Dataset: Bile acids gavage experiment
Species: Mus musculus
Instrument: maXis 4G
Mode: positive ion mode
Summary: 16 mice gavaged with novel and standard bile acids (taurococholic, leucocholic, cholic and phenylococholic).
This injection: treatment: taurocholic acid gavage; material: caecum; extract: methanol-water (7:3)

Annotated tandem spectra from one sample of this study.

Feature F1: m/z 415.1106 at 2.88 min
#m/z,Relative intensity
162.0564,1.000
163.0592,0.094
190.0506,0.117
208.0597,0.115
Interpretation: Ion formula C20H19N2O8+; adduct and structure open.
Annotated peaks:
- 208.0597: C10H10NO4+
- 190.0506: C10H8NO3+
- 162.0564: C9H8NO2+
Candidates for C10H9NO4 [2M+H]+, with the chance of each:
- 2-(6-hydroxy-2-oxo-1,3-dihydroindol-3-yl)acetic acid, O=C(O)CC1C(=O)Nc2cc(O)ccc21: 0.29
- 2-(5-hydroxy-2-oxo-1,3-dihydroindol-3-yl)acetic acid, O=C(O)CC1C(=O)Nc2ccc(O)cc21 (in silico): 0.07
- 2-(7-hydroxy-2-oxo-1,3-dihydroindol-3-yl)acetic acid, O=C(O)CC1C(=O)Nc2c(O)cccc21: 0.03
- 8-hydroxy-2-oxo-3,4-dihydro-1H-quinoline-4-carboxylic acid, O=C1CC(C(=O)O)c2cccc(O)c2N1: 0.03
- other: 0.58

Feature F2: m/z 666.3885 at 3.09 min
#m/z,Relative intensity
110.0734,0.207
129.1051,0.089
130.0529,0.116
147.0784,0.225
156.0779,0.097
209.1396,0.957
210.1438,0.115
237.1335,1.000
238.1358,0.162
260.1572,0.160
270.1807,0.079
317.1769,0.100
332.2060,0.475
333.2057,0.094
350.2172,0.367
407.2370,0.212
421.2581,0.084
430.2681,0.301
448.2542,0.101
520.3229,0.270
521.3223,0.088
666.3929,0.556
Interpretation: Likely formula C30H51N9O8 ([M+H]+, ion C30H52N9O8+).
Annotated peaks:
- 666.3929: precursor
- 156.0779: C6H10N3O2+

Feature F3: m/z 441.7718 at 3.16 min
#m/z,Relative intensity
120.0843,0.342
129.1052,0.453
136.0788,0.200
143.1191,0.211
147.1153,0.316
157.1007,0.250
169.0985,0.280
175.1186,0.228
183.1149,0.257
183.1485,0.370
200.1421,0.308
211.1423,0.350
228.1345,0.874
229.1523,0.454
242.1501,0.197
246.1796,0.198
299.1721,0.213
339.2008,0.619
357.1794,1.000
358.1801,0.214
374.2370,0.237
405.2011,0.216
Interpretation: No confident match or formula.

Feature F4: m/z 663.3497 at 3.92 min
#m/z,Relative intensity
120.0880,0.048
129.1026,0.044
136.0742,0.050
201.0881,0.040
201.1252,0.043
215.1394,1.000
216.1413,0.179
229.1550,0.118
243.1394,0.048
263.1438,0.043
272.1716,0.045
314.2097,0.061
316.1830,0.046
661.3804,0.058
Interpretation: Level 4: C38H43FN8O2 | [M+H]+.
Annotated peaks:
- 243.1394: C16H19O2+
- 201.1252: C7H14FN6+
- 201.0881: C9H9N6+
- 129.1026: C6H13N2O+

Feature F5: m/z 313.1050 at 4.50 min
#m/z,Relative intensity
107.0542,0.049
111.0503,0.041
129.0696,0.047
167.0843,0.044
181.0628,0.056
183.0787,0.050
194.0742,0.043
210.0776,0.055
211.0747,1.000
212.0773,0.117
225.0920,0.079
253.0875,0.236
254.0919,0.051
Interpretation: Ion formula C18H17O5+; adduct and structure open.
Annotated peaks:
- 253.0875: C16H13O3+
- 225.0920: C15H13O2+
- 211.0747: C14H11O2+
- 129.0696: C10H9+

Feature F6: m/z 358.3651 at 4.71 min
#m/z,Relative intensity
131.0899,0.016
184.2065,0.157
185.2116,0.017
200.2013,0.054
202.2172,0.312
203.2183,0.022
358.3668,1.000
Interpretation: Ion formula C22H48NO2+; adduct and structure open.
Annotated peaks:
- 358.3668: precursor
- 202.2172: C12H28NO+
- 200.2013: C12H26NO+
- 184.2065: C12H26N+
Candidates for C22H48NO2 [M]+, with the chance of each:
- C[N+](C)(CCCCCCCCCCO)CCCCCCCCCCO (in silico): 0.12
- CCCCCCCCC(O)C[N+](C)(C)CC(O)CCCCCCCC (in silico): 0.04
- other: 0.84

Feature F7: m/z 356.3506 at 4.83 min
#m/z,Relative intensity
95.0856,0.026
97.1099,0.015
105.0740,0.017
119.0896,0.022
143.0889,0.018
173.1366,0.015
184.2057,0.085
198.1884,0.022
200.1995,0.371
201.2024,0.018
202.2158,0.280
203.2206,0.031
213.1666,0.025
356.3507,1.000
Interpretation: Ion formula C22H46NO2+; adduct and structure open.
Annotated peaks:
- 356.3507: precursor
- 202.2158: C12H28NO+
- 200.1995: C12H26NO+
- 184.2057: C12H26N+
- 95.0856: C7H11+

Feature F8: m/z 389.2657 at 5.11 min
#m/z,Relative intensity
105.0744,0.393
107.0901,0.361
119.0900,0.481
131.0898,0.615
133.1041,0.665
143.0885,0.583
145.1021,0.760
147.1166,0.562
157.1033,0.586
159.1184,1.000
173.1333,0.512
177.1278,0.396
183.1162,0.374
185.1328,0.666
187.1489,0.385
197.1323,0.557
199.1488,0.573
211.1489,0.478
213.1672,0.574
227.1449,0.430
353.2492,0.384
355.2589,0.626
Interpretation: Ion formula C24H37O4+; adduct and structure open.
Annotated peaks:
- 353.2492: C24H33O2+
- 227.1449: C16H19O+
- 211.1489: C16H19+
- 199.1488: C15H19+
- 197.1323: C15H17+
- 187.1489: C14H19+
- 185.1328: C14H17+
- 183.1162: C14H15+
- 177.1278: C12H17O+
- 173.1333: C13H17+
- 159.1184: C12H15+
- 147.1166: C11H15+
- 145.1021: C11H13+

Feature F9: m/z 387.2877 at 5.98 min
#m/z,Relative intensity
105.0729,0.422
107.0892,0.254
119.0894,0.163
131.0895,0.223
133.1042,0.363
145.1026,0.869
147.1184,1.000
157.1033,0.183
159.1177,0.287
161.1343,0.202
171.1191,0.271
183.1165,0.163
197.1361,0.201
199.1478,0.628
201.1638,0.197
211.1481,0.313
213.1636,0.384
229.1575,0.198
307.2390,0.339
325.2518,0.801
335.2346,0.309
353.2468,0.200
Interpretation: Ion formula C25H39O3+; adduct and structure open.
Annotated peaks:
- 353.2468: C24H33O2+
- 325.2518: C23H33O+
- 229.1575: C16H21O+
- 213.1636: C16H21+
- 211.1481: C16H19+
- 201.1638: C15H21+
- 199.1478: C15H19+
- 183.1165: C14H15+
- 159.1177: C12H15+
- 147.1184: C11H15+
- 145.1026: C11H13+

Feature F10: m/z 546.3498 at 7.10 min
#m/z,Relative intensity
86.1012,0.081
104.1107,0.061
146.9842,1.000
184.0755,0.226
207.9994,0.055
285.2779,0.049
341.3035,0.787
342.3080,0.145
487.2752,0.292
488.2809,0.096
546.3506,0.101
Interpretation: Ion formula C26H54NNaO7P+; adduct and structure open. Likely class: Glycerophospholipids.
Annotated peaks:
- 546.3506: precursor
- 341.3035: C21H41O3+
- 285.2779: C18H37O2+
- 184.0755: C12H10NO+
- 146.9842: C4H4O4P+

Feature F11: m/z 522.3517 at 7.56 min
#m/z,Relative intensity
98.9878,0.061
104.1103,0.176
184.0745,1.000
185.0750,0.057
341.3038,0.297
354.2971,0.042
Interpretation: Ion formula C26H53NO7P+; adduct and structure open. Likely class: Glycerophospholipids.
Annotated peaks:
- 341.3038: C21H41O3+

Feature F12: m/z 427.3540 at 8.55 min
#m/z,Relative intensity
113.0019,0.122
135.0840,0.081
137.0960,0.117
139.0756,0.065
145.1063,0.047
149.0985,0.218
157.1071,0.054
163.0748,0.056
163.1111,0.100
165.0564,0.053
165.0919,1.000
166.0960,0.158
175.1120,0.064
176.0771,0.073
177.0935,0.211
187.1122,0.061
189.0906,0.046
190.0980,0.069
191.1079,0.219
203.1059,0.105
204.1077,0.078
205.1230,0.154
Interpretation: Ion formula C29H47O2+; adduct and structure open.
Annotated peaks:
- 205.1230: C13H17O2+
- 203.1059: C13H15O2+
- 191.1079: C12H15O2+
- 189.0906: C12H13O2+
- 187.1122: C13H15O+
- 175.1120: C12H15O+
- 165.0919: C10H13O2+
- 163.1111: C11H15O+
- 163.0748: C10H11O2+
- 139.0756: C8H11O2+
- 137.0960: C9H13O+
Candidates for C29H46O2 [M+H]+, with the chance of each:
- CC(C)=CCCC(C)=CCCC(C)CCCC1(C)CCc2c(C)c(O)c(C)c(C)c2O1: 0.48
- other: 0.52

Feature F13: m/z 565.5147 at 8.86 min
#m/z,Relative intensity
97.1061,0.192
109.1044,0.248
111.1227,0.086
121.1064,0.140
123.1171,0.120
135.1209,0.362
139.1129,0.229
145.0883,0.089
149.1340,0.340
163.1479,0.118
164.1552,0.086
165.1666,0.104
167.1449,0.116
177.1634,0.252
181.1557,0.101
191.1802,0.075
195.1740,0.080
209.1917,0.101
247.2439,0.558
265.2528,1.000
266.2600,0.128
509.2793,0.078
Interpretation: Ion formula C36H69O4+; adduct and structure open. Likely class: Fatty Acyls.
Annotated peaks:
- 265.2528: C18H33O+
- 247.2439: C18H31+
- 209.1917: C14H25O+
- 195.1740: C13H23O+
- 191.1802: C14H23+
- 177.1634: C13H21+
- 163.1479: C12H19+
- 149.1340: C11H17+
- 139.1129: C9H15O+
- 123.1171: C9H15+
